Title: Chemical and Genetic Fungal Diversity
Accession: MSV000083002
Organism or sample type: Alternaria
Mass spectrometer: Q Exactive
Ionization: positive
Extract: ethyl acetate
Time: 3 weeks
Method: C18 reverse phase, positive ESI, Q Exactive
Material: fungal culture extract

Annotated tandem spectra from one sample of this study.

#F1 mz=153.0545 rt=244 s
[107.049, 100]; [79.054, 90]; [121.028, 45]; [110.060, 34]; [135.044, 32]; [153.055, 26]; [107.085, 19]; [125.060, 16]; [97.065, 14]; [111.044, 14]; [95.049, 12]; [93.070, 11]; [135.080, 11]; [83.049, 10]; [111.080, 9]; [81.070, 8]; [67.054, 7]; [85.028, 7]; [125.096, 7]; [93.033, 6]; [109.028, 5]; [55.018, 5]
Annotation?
The ion is C8H9O3+. Confidence 1.00.
Peak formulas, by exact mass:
- m/z 55.018 C3H3O+
- m/z 67.054 C5H7+
- m/z 79.054 C6H7+
- m/z 81.070 C6H9+
- m/z 83.049 C5H7O+
- m/z 85.028 C4H5O2+
- m/z 93.033 C6H5O+
- m/z 95.049 C6H7O+
- m/z 97.065 C6H9O+
- m/z 107.049 C7H7O+
- m/z 109.028 C6H5O2+
- m/z 111.044 C6H7O2+
- m/z 121.028 C7H5O2+
- m/z 125.060 C7H9O2+
- m/z 135.044 C8H7O2+
- m/z 153.055 C8H9O3+ (precursor)

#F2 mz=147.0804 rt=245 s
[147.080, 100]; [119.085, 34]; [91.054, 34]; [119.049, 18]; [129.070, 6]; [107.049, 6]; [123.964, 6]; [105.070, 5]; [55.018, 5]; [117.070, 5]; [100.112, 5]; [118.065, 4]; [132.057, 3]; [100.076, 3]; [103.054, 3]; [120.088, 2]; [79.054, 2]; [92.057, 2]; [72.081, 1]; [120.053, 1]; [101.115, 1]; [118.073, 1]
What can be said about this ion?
The ion is C10H11O+. Confidence 1.00.
Peak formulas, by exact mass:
- m/z 55.018 C3H3O+
- m/z 79.054 C6H7+
- m/z 91.054 C7H7+
- m/z 103.054 C8H7+
- m/z 105.070 C8H9+
- m/z 107.049 C7H7O+
- m/z 117.070 C9H9+
- m/z 119.049 C8H7O+
- m/z 119.085 C9H11+
- m/z 129.070 C10H9+
- m/z 147.080 C10H11O+ (precursor)

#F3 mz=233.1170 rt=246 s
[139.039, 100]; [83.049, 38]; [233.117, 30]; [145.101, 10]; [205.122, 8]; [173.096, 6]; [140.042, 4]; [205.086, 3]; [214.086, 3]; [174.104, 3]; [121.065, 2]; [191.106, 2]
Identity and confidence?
The ion is C14H17O3+. Confidence 1.00.
Peak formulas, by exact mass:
- m/z 83.049 C5H7O+
- m/z 139.039 C7H7O3+
- m/z 145.101 C11H13+
- m/z 173.096 C12H13O+
- m/z 205.122 C13H17O2+
- m/z 233.117 C14H17O3+ (precursor)

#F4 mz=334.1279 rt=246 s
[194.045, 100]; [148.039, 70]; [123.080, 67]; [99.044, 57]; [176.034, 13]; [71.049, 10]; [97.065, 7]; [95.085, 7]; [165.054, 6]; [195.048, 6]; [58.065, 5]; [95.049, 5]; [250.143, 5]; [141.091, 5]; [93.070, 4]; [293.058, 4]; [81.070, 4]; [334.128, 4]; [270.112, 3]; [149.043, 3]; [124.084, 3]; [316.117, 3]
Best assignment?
The ion is C17H20NO6+. Confidence 0.96.
Peak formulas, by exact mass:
- m/z 58.065 C3H8N+
- m/z 71.049 C4H7O+
- m/z 81.070 C6H9+
- m/z 93.070 C7H9+
- m/z 95.049 C6H7O+
- m/z 95.085 C7H11+
- m/z 97.065 C6H9O+
- m/z 99.044 C5H7O2+
- m/z 123.080 C8H11O+
- m/z 141.091 C8H13O2+
- m/z 148.039 C8H6NO2+
- m/z 165.054 C9H9O3+
- m/z 176.034 C9H6NO3+
- m/z 194.045 C9H8NO4+
- m/z 250.143 C14H20NO3+
- m/z 334.128 C17H20NO6+ (precursor)

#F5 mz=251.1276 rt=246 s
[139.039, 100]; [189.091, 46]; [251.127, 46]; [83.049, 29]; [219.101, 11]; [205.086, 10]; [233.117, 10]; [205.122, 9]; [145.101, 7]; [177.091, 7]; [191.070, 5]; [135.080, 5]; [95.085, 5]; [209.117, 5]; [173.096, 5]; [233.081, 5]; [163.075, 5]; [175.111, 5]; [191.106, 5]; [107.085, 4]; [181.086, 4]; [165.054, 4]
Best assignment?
The ion is C14H19O4+. Confidence 1.00.
Peak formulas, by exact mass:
- m/z 83.049 C5H7O+
- m/z 95.085 C7H11+
- m/z 107.085 C8H11+
- m/z 135.080 C9H11O+
- m/z 139.039 C7H7O3+
- m/z 145.101 C11H13+
- m/z 163.075 C10H11O2+
- m/z 165.054 C9H9O3+
- m/z 173.096 C12H13O+
- m/z 175.111 C12H15O+
- m/z 177.091 C11H13O2+
- m/z 181.086 C10H13O3+
- m/z 189.091 C12H13O2+
- m/z 191.070 C11H11O3+
- m/z 191.106 C12H15O2+
- m/z 205.086 C12H13O3+
- m/z 205.122 C13H17O2+
- m/z 209.117 C12H17O3+
- m/z 219.101 C13H15O3+
- m/z 233.117 C14H17O3+
- m/z 251.127 C14H19O4+ (precursor)

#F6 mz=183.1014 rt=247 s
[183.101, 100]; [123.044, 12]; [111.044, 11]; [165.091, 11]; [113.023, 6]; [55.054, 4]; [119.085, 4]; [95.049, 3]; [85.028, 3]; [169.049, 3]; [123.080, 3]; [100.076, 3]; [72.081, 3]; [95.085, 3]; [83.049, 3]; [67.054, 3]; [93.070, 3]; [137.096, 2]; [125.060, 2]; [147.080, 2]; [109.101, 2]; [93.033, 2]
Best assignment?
The ion is C10H15O3+. Confidence 1.00.
Peak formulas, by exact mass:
- m/z 55.054 C4H7+
- m/z 67.054 C5H7+
- m/z 83.049 C5H7O+
- m/z 85.028 C4H5O2+
- m/z 93.033 C6H5O+
- m/z 93.070 C7H9+
- m/z 95.049 C6H7O+
- m/z 95.085 C7H11+
- m/z 109.101 C8H13+
- m/z 111.044 C6H7O2+
- m/z 113.023 C5H5O3+
- m/z 119.085 C9H11+
- m/z 123.044 C7H7O2+
- m/z 123.080 C8H11O+
- m/z 125.060 C7H9O2+
- m/z 137.096 C9H13O+
- m/z 147.080 C10H11O+
- m/z 165.091 C10H13O2+
- m/z 183.101 C10H15O3+ (precursor)

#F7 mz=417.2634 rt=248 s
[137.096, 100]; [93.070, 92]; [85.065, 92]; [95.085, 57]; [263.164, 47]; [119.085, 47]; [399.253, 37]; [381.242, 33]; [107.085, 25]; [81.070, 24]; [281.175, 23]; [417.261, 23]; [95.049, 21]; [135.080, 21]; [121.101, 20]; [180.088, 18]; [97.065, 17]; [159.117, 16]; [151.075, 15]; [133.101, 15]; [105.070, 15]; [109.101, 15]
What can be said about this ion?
The ion is best explained as C25H37O5+.
Peak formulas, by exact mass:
- m/z 81.070 C6H9+
- m/z 85.065 C5H9O+
- m/z 93.070 C7H9+
- m/z 95.049 C6H7O+
- m/z 95.085 C7H11+
- m/z 97.065 C6H9O+
- m/z 105.070 C8H9+
- m/z 107.085 C8H11+
- m/z 109.101 C8H13+
- m/z 119.085 C9H11+
- m/z 133.101 C10H13+
- m/z 135.080 C9H11O+
- m/z 137.096 C9H13O+
- m/z 151.075 C9H11O2+
- m/z 159.117 C12H15+
- m/z 263.164 C16H23O3+
- m/z 281.175 C16H25O4+
- m/z 381.242 C25H33O3+
- m/z 399.253 C25H35O4+
- m/z 417.261 C25H37O5+ (precursor)

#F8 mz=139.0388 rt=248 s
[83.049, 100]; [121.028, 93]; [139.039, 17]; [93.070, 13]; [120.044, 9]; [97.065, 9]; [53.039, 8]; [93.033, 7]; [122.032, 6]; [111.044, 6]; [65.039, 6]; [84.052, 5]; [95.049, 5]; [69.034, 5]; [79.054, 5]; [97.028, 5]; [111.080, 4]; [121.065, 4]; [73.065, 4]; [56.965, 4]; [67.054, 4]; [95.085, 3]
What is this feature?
The ion is C7H7O3+. Possibly formed in the source. Confidence 1.00.
Peak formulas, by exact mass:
- m/z 53.039 C4H5+
- m/z 65.039 C5H5+
- m/z 69.034 C4H5O+
- m/z 83.049 C5H7O+
- m/z 93.033 C6H5O+
- m/z 95.049 C6H7O+
- m/z 97.028 C5H5O2+
- m/z 111.044 C6H7O2+
- m/z 121.028 C7H5O2+
- m/z 139.039 C7H7O3+ (precursor)

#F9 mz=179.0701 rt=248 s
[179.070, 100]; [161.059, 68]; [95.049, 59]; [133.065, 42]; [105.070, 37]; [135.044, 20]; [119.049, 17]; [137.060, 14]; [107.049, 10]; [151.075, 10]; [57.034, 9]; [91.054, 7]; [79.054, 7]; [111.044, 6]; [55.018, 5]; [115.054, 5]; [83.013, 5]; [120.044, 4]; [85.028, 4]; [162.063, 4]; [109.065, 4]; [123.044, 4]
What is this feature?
Ion C10H11O3+, likely [M+H]+ of C10H10O3; structure open. Confidence 0.87.
Peak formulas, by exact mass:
- m/z 55.018 C3H3O+
- m/z 57.034 C3H5O+
- m/z 79.054 C6H7+
- m/z 83.013 C4H3O2+
- m/z 85.028 C4H5O2+
- m/z 91.054 C7H7+
- m/z 95.049 C6H7O+
- m/z 105.070 C8H9+
- m/z 107.049 C7H7O+
- m/z 109.065 C7H9O+
- m/z 111.044 C6H7O2+
- m/z 115.054 C9H7+
- m/z 119.049 C8H7O+
- m/z 123.044 C7H7O2+
- m/z 133.065 C9H9O+
- m/z 135.044 C8H7O2+
- m/z 137.060 C8H9O2+
- m/z 151.075 C9H11O2+
- m/z 161.059 C10H9O2+
- m/z 179.070 C10H11O3+ (precursor)

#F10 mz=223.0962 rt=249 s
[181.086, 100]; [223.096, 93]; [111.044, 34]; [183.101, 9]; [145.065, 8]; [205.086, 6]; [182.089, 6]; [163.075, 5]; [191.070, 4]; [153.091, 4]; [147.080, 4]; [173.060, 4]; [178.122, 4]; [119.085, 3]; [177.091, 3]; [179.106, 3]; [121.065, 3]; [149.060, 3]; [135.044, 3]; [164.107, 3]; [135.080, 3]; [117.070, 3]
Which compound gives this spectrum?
The ion is C12H15O4+. Confidence 1.00.
Peak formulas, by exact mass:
- m/z 111.044 C6H7O2+
- m/z 145.065 C10H9O+
- m/z 147.080 C10H11O+
- m/z 153.091 C9H13O2+
- m/z 163.075 C10H11O2+
- m/z 181.086 C10H13O3+
- m/z 191.070 C11H11O3+
- m/z 205.086 C12H13O3+
- m/z 223.096 C12H15O4+ (precursor)

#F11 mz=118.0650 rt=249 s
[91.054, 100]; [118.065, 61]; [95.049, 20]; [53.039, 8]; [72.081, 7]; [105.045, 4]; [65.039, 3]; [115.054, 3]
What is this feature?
The ion is C8H8N+. Confidence 1.00.
Peak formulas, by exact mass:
- m/z 53.039 C4H5+
- m/z 91.054 C7H7+
- m/z 118.065 C8H8N+ (precursor)

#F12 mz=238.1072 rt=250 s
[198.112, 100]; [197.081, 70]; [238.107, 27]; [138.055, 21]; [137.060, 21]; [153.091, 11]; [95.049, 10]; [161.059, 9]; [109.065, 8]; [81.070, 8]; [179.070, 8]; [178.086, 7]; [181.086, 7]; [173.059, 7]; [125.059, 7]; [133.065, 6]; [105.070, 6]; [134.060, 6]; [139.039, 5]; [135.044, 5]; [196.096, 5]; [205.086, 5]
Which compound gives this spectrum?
Best ion formula, uncertain: C12H16NO4+. Confidence 0.64.
Peak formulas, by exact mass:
- m/z 81.070 C6H9+
- m/z 95.049 C6H7O+
- m/z 105.070 C8H9+
- m/z 109.065 C7H9O+
- m/z 125.059 C7H9O2+
- m/z 133.065 C9H9O+
- m/z 134.060 C8H8NO+
- m/z 135.044 C8H7O2+
- m/z 137.060 C8H9O2+
- m/z 138.055 C7H8NO2+
- m/z 139.039 C7H7O3+
- m/z 153.091 C9H13O2+
- m/z 161.059 C10H9O2+
- m/z 173.059 C11H9O2+
- m/z 178.086 C10H12NO2+
- m/z 179.070 C10H11O3+
- m/z 181.086 C10H13O3+
- m/z 196.096 C10H14NO3+
- m/z 197.081 C10H13O4+
- m/z 238.107 C12H16NO4+ (precursor)

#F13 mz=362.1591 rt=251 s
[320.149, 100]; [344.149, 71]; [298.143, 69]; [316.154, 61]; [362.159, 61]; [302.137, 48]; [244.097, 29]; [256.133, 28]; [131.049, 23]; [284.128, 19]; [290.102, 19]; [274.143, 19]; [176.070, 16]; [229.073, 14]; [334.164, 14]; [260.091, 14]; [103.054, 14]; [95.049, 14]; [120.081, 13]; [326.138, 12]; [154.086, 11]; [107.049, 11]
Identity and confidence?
Ion C19H24NO6+, likely [M+H]+ of C19H23NO6; structure open. Confidence 0.96.
Peak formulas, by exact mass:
- m/z 95.049 C6H7O+
- m/z 103.054 C8H7+
- m/z 107.049 C7H7O+
- m/z 120.081 C8H10N+
- m/z 131.049 C9H7O+
- m/z 154.086 C8H12NO2+
- m/z 176.070 C10H10NO2+
- m/z 229.073 C13H11NO3+•
- m/z 244.097 C14H14NO3+
- m/z 256.133 C16H18NO2+
- m/z 260.091 C14H14NO4+
- m/z 274.143 C16H20NO3+
- m/z 284.128 C17H18NO3+
- m/z 290.102 C15H16NO5+
- m/z 298.143 C18H20NO3+
- m/z 302.137 C17H20NO4+
- m/z 316.154 C18H22NO4+
- m/z 320.149 C17H22NO5+
- m/z 326.138 C19H20NO4+
- m/z 334.164 C18H24NO5+
- m/z 344.149 C19H22NO5+
- m/z 362.159 C19H24NO6+ (precursor)

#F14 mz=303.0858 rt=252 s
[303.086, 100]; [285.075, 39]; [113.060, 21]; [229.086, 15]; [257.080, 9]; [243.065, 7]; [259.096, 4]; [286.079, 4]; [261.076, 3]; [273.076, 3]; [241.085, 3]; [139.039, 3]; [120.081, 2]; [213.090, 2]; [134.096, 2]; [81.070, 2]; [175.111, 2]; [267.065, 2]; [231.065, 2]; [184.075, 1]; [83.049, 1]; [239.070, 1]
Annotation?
Ion C16H15O6+, likely [M+H]+ of C16H14O6; structure open. Confidence 0.90.
Peak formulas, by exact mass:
- m/z 113.060 C6H9O2+
- m/z 139.039 C7H7O3+
- m/z 213.090 C14H13O2+
- m/z 229.086 C14H13O3+
- m/z 241.085 C15H13O3+
- m/z 243.065 C14H11O4+
- m/z 257.080 C15H13O4+
- m/z 259.096 C15H15O4+
- m/z 261.076 C14H13O5+
- m/z 273.076 C15H13O5+
- m/z 285.075 C16H13O5+
- m/z 303.086 C16H15O6+ (precursor)

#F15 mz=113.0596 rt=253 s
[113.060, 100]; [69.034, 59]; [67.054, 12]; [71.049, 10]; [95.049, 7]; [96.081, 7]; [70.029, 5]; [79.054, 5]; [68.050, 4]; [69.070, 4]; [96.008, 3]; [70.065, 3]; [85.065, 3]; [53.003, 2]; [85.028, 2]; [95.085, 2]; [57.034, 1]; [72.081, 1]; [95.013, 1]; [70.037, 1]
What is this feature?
The ion is C6H9O2+. Confidence 1.00.
Candidates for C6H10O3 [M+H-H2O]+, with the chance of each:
- (Hydroxyethyl)methacrylate, C=C(C)C(=O)OCCO (14%)
- other (86%)
Peak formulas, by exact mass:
- m/z 67.054 C5H7+
- m/z 69.034 C4H5O+
- m/z 69.070 C5H9+
- m/z 71.049 C4H7O+
- m/z 85.065 C5H9O+
- m/z 95.049 C6H7O+
- m/z 113.060 C6H9O2+ (precursor)

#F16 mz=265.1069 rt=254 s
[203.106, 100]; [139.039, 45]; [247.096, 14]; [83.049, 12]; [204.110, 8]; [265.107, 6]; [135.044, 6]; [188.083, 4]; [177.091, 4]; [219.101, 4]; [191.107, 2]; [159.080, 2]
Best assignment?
The ion is C14H17O5+. Confidence 1.00.
Peak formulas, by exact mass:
- m/z 83.049 C5H7O+
- m/z 135.044 C8H7O2+
- m/z 139.039 C7H7O3+
- m/z 203.106 C13H15O2+
- m/z 247.096 C14H15O4+
- m/z 265.107 C14H17O5+ (precursor)

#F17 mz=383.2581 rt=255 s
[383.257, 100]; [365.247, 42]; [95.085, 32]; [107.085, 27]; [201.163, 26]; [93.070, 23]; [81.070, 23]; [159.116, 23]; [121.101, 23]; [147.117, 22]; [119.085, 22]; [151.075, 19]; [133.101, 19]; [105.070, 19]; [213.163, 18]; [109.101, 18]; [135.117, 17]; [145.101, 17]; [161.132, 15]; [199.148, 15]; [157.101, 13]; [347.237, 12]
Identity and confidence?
Best ion formula, uncertain: C25H35O3+. Confidence 0.81.
Peak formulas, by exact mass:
- m/z 81.070 C6H9+
- m/z 93.070 C7H9+
- m/z 95.085 C7H11+
- m/z 105.070 C8H9+
- m/z 107.085 C8H11+
- m/z 109.101 C8H13+
- m/z 119.085 C9H11+
- m/z 133.101 C10H13+
- m/z 135.117 C10H15+
- m/z 145.101 C11H13+
- m/z 147.117 C11H15+
- m/z 151.075 C9H11O2+
- m/z 157.101 C12H13+
- m/z 159.116 C12H15+
- m/z 161.132 C12H17+
- m/z 199.148 C15H19+
- m/z 201.163 C15H21+
- m/z 213.163 C16H21+
- m/z 347.237 C25H31O+
- m/z 365.247 C25H33O2+
- m/z 383.257 C25H35O3+ (precursor)

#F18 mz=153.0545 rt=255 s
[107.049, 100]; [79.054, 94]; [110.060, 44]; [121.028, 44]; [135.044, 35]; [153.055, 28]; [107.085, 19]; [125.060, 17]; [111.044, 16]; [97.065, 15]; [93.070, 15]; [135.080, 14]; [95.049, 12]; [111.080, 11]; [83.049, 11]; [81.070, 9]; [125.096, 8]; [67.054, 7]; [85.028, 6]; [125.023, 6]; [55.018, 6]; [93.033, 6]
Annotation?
Ion C8H9O3+, likely [M+H]+ of C8H8O3; structure open. Confidence 0.96.
Candidates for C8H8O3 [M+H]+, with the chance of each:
- 6,8a-dihydro-4aH-pyrano[3,2-b]pyran-2-one, O=C1C=CC2OCC=CC2O1 (6%)
- CC1OC1C=C1C=CC(=O)O1 (in silico) (6%)
- 5-[(E)-4-hydroxybut-2-enylidene]furan-2-one, O=C1C=CC(=CC=CCO)O1 (3%)
- other (85%)
Peak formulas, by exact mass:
- m/z 55.018 C3H3O+
- m/z 67.054 C5H7+
- m/z 79.054 C6H7+
- m/z 81.070 C6H9+
- m/z 83.049 C5H7O+
- m/z 85.028 C4H5O2+
- m/z 93.033 C6H5O+
- m/z 95.049 C6H7O+
- m/z 97.065 C6H9O+
- m/z 107.049 C7H7O+
- m/z 111.044 C6H7O2+
- m/z 121.028 C7H5O2+
- m/z 125.023 C6H5O3+
- m/z 125.060 C7H9O2+
- m/z 135.044 C8H7O2+
- m/z 153.055 C8H9O3+ (precursor)

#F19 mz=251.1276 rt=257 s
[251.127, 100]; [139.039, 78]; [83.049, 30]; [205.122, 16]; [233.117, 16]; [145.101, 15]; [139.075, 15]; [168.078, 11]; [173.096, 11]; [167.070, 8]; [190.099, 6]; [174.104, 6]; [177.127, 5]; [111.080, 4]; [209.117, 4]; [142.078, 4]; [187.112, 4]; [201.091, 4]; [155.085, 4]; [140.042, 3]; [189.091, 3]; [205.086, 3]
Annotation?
The ion is C14H19O4+. Confidence 1.00.
Peak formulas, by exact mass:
- m/z 83.049 C5H7O+
- m/z 111.080 C7H11O+
- m/z 139.039 C7H7O3+
- m/z 139.075 C8H11O2+
- m/z 145.101 C11H13+
- m/z 155.085 C12H11+
- m/z 167.070 C9H11O3+
- m/z 168.078 C9H12O3+•
- m/z 173.096 C12H13O+
- m/z 177.127 C12H17O+
- m/z 187.112 C13H15O+
- m/z 189.091 C12H13O2+
- m/z 201.091 C13H13O2+
- m/z 205.086 C12H13O3+
- m/z 205.122 C13H17O2+
- m/z 209.117 C12H17O3+
- m/z 233.117 C14H17O3+
- m/z 251.127 C14H19O4+ (precursor)

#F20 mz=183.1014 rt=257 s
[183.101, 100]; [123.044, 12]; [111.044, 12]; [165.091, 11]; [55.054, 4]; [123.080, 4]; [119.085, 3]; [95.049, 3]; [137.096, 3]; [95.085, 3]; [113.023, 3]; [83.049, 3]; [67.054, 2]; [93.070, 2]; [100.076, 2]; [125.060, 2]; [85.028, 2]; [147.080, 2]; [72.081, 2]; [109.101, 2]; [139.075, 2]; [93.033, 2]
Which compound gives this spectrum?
The ion is C10H15O3+. Confidence 1.00.
Peak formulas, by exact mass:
- m/z 55.054 C4H7+
- m/z 67.054 C5H7+
- m/z 83.049 C5H7O+
- m/z 85.028 C4H5O2+
- m/z 93.033 C6H5O+
- m/z 93.070 C7H9+
- m/z 95.049 C6H7O+
- m/z 95.085 C7H11+
- m/z 109.101 C8H13+
- m/z 111.044 C6H7O2+
- m/z 113.023 C5H5O3+
- m/z 119.085 C9H11+
- m/z 123.044 C7H7O2+
- m/z 123.080 C8H11O+
- m/z 125.060 C7H9O2+
- m/z 137.096 C9H13O+
- m/z 139.075 C8H11O2+
- m/z 147.080 C10H11O+
- m/z 165.091 C10H13O2+
- m/z 183.101 C10H15O3+ (precursor)
